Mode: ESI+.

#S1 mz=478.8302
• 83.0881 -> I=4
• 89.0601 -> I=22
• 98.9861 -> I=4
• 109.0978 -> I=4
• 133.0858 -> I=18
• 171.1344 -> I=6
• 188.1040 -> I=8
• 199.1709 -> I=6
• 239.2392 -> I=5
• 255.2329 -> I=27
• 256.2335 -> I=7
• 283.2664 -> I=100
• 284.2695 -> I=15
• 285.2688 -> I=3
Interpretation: No confident match or formula. Retention 444 s.

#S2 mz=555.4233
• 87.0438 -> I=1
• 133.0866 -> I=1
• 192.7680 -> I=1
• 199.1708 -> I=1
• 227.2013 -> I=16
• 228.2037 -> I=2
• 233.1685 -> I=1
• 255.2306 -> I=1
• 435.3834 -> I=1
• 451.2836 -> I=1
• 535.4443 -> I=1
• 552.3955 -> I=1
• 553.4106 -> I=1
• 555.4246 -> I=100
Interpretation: Ion C30H60NaO7+, likely [M+Na]+ of C30H60O7; structure open. Another ion of the same compound would help confirm this. (p = 0.92). Retention 522 s.
Peak formulas, by exact mass: 555.4246: precursor | 435.3834: C28H51O3+ loss of C2H9NaO4 | 255.2306: C16H31O2+ | 227.2013: C14H27O2+ | 87.0438: C4H7O2+

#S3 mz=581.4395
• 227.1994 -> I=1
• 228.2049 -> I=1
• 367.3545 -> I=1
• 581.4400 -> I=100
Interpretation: Ion formula C32H62NaO7+; adduct and structure open. Another ion of the same compound would help confirm this. (p = 0.92). Retention 552 s.
Peak formulas, by exact mass: 581.4400: precursor | 367.3545: C24H47O2+ | 227.1994: C14H27O2+

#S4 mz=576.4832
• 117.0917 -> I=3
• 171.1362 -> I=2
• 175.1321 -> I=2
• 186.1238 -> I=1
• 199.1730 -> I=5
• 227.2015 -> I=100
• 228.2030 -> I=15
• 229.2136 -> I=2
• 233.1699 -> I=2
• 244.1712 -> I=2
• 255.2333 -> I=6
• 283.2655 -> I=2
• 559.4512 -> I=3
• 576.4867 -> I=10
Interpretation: Ion formula C32H66NO7+; adduct and structure open. Another ion of the same compound would help confirm this. (p = 0.96). Retention 554 s.
Peak formulas, by exact mass: 576.4867: precursor | 227.2015: C14H27O2+

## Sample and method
Species: Homo sapiens
MS platform: maXis
Study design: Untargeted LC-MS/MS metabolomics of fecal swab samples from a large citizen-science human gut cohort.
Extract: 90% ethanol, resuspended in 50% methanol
Material: feces
Clinical group: healthy
Data set: AmericanGut3K dataset
